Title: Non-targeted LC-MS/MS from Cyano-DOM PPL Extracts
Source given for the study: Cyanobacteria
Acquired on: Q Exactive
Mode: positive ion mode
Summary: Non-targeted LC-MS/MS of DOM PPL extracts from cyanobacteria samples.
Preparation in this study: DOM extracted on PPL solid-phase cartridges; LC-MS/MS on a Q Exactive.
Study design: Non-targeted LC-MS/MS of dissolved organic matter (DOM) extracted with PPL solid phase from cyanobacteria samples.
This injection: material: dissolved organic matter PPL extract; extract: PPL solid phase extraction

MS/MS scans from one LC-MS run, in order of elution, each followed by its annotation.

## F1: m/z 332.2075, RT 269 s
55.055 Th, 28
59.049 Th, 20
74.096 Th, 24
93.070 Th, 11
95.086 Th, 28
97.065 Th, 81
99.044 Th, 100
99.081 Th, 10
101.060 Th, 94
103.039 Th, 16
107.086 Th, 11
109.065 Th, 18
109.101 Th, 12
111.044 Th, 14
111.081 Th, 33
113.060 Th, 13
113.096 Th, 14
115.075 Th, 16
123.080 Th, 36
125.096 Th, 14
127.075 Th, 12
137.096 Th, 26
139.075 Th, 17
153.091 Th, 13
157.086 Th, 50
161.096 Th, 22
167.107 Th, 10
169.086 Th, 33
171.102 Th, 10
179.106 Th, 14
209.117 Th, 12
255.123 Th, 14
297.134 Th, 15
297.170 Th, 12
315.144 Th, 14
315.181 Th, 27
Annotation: The ion is C16H30NO6+. Confidence 0.93.
Peaks: 55.055 = C4H7+ | 59.049 = C3H7O+ | 93.070 = C7H9+ | 95.086 = C7H11+ | 97.065 = C6H9O+ | 99.044 = C5H7O2+ | 99.081 = C6H11O+ | 101.060 = C5H9O2+ | 103.039 = C4H7O3+ | 107.086 = C8H11+ | 109.065 = C7H9O+ | 109.101 = C8H13+ | 111.044 = C6H7O2+ | 111.081 = C7H11O+ | 113.060 = C6H9O2+ | 113.096 = C7H13O+ | 115.075 = C6H11O2+ | 123.080 = C8H11O+ | 125.096 = C8H13O+ | 127.075 = C7H11O2+ | 137.096 = C9H13O+ (C7H17NO5 lost) | 139.075 = C8H11O2+ (C8H19NO4 lost) | 153.091 = C9H13O2+ (C7H17NO4 lost) | 157.086 = C8H13O3+ (C8H17NO3 lost) | 161.096 = C11H13O+ (C5H17NO5 lost) | 167.107 = C10H15O2+ (C6H15NO4 lost) | 169.086 = C9H13O3+ (C7H17NO3 lost) | 171.102 = C9H15O3+ (C7H15NO3 lost) | 179.106 = C11H15O2+ (C5H15NO4 lost) | 255.123 = C13H19O5+ (C3H11NO lost) | 297.170 = C16H25O5+ (H2O + NH3 lost) | 315.181 = C16H27O6+ (NH3 lost)

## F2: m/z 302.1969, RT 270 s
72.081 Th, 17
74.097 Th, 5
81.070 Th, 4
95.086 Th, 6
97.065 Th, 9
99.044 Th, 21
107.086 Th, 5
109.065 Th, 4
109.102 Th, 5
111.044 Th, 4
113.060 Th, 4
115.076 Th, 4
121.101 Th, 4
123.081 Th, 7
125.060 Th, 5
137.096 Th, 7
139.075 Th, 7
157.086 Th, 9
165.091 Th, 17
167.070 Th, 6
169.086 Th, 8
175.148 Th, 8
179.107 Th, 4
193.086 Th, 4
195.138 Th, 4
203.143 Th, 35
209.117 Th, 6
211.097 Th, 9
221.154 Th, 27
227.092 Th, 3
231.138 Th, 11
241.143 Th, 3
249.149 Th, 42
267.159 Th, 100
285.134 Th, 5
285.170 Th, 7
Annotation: The ion is C15H28NO5+. Confidence 1.00.
Peaks: 95.086 = C7H11+ | 97.065 = C6H9O+ | 99.044 = C5H7O2+ | 107.086 = C8H11+ (C7H17NO5 lost) | 109.102 = C8H13+ (C7H15NO5 lost) | 111.044 = C6H7O2+ (C9H21NO3 lost) | 113.060 = C6H9O2+ (C9H19NO3 lost) | 123.081 = C8H11O+ (C7H17NO4 lost) | 125.060 = C7H9O2+ (C8H19NO3 lost) | 137.096 = C9H13O+ (C6H15NO4 lost) | 139.075 = C8H11O2+ (C7H17NO3 lost) | 157.086 = C8H13O3+ (C7H15NO2 lost) | 165.091 = C10H13O2+ (C5H15NO3 lost) | 169.086 = C9H13O3+ (C6H15NO2 lost) | 175.148 = C13H19+ (C2H9NO5 lost) | 195.138 = C12H19O2+ (C3H9NO3 lost) | 203.143 = C14H19O+ (CH9NO4 lost) | 209.117 = C12H17O3+ (C3H11NO2 lost) | 221.154 = C14H21O2+ (CH7NO3 lost) | 231.138 = C15H19O2+ (H9NO3 lost) | 249.149 = C15H21O3+ (2 H2O + NH3 lost) | 267.159 = C15H23O4+ (H2O + NH3 lost) | 285.170 = C15H25O5+ (NH3 lost)

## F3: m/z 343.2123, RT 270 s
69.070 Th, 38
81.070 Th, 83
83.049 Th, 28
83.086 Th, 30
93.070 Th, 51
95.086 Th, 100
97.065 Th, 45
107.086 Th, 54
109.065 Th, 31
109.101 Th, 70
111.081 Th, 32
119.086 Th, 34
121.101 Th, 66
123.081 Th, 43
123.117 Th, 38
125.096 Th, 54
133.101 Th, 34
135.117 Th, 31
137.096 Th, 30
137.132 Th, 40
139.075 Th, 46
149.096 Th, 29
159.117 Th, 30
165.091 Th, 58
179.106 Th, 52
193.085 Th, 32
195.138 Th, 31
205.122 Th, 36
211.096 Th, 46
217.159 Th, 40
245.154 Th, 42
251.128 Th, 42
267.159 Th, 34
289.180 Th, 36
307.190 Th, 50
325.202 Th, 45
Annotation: The ion is C18H31O6+. Confidence 1.00.
Peaks: 69.070 = C5H9+ | 81.070 = C6H9+ | 83.049 = C5H7O+ | 83.086 = C6H11+ | 93.070 = C7H9+ | 95.086 = C7H11+ | 97.065 = C6H9O+ | 107.086 = C8H11+ | 109.065 = C7H9O+ | 109.101 = C8H13+ | 111.081 = C7H11O+ | 119.086 = C9H11+ | 121.101 = C9H13+ | 123.081 = C8H11O+ | 123.117 = C9H15+ | 125.096 = C8H13O+ | 133.101 = C10H13+ | 135.117 = C10H15+ | 137.096 = C9H13O+ | 137.132 = C10H17+ | 139.075 = C8H11O2+ | 149.096 = C10H13O+ (C8H18O5 lost) | 159.117 = C12H15+ (C6H16O6 lost) | 165.091 = C10H13O2+ (C8H18O4 lost) | 179.106 = C11H15O2+ (C7H16O4 lost) | 195.138 = C12H19O2+ (C6H12O4 lost) | 211.096 = C11H15O4+ (C7H16O2 lost) | 217.159 = C15H21O+ (C3H10O5 lost) | 245.154 = C16H21O2+ (C2H10O4 lost) | 267.159 = C15H23O4+ (C3H8O2 lost) | 289.180 = C18H25O3+ (3 H2O lost) | 307.190 = C18H27O4+ (2 H2O lost) | 325.202 = C18H29O5+ (H2O lost)

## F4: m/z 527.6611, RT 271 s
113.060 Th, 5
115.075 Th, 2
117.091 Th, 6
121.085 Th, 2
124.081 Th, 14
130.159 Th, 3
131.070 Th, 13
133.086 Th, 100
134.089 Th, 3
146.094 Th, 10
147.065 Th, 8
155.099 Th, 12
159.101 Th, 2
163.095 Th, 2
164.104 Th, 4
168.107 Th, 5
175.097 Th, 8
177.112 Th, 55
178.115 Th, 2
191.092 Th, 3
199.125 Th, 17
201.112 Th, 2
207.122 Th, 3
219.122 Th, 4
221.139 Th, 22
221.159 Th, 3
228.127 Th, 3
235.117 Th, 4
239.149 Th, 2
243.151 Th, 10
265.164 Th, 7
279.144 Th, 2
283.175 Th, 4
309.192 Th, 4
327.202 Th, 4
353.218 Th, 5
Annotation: Not annotated.

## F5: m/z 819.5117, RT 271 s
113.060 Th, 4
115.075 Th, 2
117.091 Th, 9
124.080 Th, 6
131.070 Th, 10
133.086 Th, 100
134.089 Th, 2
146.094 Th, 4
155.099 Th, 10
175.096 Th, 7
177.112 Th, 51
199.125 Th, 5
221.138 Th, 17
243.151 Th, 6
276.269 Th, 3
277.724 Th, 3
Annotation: Unknown.
